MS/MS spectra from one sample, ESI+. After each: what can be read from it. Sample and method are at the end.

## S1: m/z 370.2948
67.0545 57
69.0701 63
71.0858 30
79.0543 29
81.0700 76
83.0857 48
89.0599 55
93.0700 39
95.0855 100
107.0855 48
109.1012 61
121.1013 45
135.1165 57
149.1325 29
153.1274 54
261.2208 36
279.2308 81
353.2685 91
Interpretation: C21H40NO4+; most likely C21H36O4 as [M+NH4]+. No structure assigned. Elutes at 4.4 min.
Peak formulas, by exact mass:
  67.0545: C5H7+
  69.0701: C5H9+
  71.0858: C5H11+
  79.0543: C6H7+
  81.0700: C6H9+
  83.0857: C6H11+
  93.0700: C7H9+
  95.0855: C7H11+
  107.0855: C8H11+
  109.1012: C8H13+
  121.1013: C9H13+
  135.1165: C10H15+
  149.1325: C11H17+
  153.1274: C10H17O+
  261.2208: C18H29O+
  279.2308: C18H31O2+
  353.2685: C21H37O4+
Possible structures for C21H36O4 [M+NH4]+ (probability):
  CCCCCC1OC1CC=CCCCCCCCC(=O)OCC1CO1 (in silico), p=0.09
  other, p=0.91

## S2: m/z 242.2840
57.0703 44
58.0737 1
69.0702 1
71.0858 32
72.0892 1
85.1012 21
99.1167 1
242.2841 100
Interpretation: Composition C16H36N+; not identified further. Likely class: Organonitrogen compounds. Elutes at 4.4 min.
Peak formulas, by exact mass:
  57.0703: C4H9+
  71.0858: C5H11+
  85.1012: C6H13+
  242.2841: C16H36N+ precursor

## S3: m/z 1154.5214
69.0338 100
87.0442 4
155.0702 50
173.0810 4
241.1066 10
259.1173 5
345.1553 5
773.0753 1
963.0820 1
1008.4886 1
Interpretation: No annotation. Elutes at 4.4 min.

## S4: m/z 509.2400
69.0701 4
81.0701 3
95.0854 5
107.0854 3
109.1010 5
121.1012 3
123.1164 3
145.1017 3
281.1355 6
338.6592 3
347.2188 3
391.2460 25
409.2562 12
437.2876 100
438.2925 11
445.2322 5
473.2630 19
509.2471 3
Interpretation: No confident match or formula. Elutes at 4.5 min.

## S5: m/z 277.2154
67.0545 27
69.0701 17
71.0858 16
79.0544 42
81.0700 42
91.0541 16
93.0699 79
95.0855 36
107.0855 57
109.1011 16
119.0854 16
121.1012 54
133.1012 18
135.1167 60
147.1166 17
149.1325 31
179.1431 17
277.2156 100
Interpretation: Composition C18H29O2+; not identified further. Elutes at 4.5 min.
Peak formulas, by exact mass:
  67.0545: C5H7+
  69.0701: C5H9+
  71.0858: C5H11+
  79.0544: C6H7+
  81.0700: C6H9+
  91.0541: C7H7+
  93.0699: C7H9+
  95.0855: C7H11+
  107.0855: C8H11+
  109.1011: C8H13+
  119.0854: C9H11+
  121.1012: C9H13+
  133.1012: C10H13+
  135.1167: C10H15+
  147.1166: C11H15+
  149.1325: C11H17+
  179.1431: C12H19O+
  277.2156: C18H29O2+ precursor

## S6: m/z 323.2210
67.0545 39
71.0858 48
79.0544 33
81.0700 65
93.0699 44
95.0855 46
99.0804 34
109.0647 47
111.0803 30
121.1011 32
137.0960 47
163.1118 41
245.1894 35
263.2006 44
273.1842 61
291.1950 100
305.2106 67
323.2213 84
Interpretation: Composition C19H31O4+; not identified further. Elutes at 4.5 min.
Peak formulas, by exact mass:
  67.0545: C5H7+
  71.0858: C5H11+
  79.0544: C6H7+
  81.0700: C6H9+
  93.0699: C7H9+
  95.0855: C7H11+
  99.0804: C6H11O+
  109.0647: C7H9O+
  111.0803: C7H11O+
  121.1011: C9H13+
  137.0960: C9H13O+
  163.1118: C11H15O+
  245.1894: C17H25O+
  263.2006: C17H27O2+
  273.1842: C18H25O2+
  291.1950: C18H27O3+
  305.2106: C19H29O3+
  323.2213: C19H31O4+ precursor

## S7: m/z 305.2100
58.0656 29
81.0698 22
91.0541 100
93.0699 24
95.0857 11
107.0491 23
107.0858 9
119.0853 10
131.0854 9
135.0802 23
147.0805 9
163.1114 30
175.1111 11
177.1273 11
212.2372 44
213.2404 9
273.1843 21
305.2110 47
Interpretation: Composition C19H29O3+; not identified further. Elutes at 4.5 min.
Peak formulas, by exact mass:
  81.0698: C6H9+
  91.0541: C7H7+
  93.0699: C7H9+
  95.0857: C7H11+
  107.0491: C7H7O+
  107.0858: C8H11+
  119.0853: C9H11+
  131.0854: C10H11+
  135.0802: C9H11O+
  147.0805: C10H11O+
  163.1114: C11H15O+
  175.1111: C12H15O+
  177.1273: C12H17O+
  273.1843: C18H25O2+
  305.2110: C19H29O3+ precursor

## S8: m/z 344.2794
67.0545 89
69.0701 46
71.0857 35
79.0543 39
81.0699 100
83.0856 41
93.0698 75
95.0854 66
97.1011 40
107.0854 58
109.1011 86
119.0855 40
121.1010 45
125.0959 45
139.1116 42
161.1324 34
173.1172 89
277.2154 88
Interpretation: C19H38NO4+; most likely C19H34O4 as [M+NH4]+. No structure assigned. Likely class: Fatty Acyls. Elutes at 4.5 min.
Peak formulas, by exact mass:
  67.0545: C5H7+
  69.0701: C5H9+
  71.0857: C5H11+
  79.0543: C6H7+
  81.0699: C6H9+
  83.0856: C6H11+
  93.0698: C7H9+
  95.0854: C7H11+
  97.1011: C7H13+
  107.0854: C8H11+
  109.1011: C8H13+
  119.0855: C9H11+
  121.1010: C9H13+
  125.0959: C8H13O+
  139.1116: C9H15O+
  161.1324: C12H17+
  173.1172: C9H17O3+
  277.2154: C18H29O2+

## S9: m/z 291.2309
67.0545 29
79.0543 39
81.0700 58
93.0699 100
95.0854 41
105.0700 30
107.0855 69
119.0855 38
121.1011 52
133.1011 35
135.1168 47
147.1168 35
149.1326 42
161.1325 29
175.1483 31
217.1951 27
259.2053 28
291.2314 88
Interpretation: Composition C19H31O2+; not identified further. Likely class: Fatty Acyls. Elutes at 4.5 min.
Peak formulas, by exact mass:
  67.0545: C5H7+
  79.0543: C6H7+
  81.0700: C6H9+
  93.0699: C7H9+
  95.0854: C7H11+
  105.0700: C8H9+
  107.0855: C8H11+
  119.0855: C9H11+
  121.1011: C9H13+
  133.1011: C10H13+
  135.1168: C10H15+
  147.1168: C11H15+
  149.1326: C11H17+
  161.1325: C12H17+
  175.1483: C13H19+
  217.1951: C16H25+
  259.2053: C18H27O+
  291.2314: C19H31O2+ precursor

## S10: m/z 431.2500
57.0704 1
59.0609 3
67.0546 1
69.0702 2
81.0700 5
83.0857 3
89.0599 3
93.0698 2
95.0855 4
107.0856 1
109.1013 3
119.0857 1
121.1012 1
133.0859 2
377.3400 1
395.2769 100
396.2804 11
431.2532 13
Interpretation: No annotation. Elutes at 4.6 min.

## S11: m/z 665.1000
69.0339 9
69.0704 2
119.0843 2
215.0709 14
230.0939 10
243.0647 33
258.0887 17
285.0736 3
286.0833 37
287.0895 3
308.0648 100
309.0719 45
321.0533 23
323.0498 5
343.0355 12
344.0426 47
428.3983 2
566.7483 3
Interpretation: Unassigned. Elutes at 4.6 min.

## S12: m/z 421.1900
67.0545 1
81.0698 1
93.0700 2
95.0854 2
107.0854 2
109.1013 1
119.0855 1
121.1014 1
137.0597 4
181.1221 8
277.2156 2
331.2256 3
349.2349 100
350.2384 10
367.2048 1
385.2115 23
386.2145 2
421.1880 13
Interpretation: Not annotated. Elutes at 4.6 min.

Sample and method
Source given for the study: environmental samples
Instrument: Q Exactive
Preparation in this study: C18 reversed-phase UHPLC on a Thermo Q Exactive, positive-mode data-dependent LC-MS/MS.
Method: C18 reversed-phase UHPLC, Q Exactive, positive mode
Project: EMP 500 Metabolomics
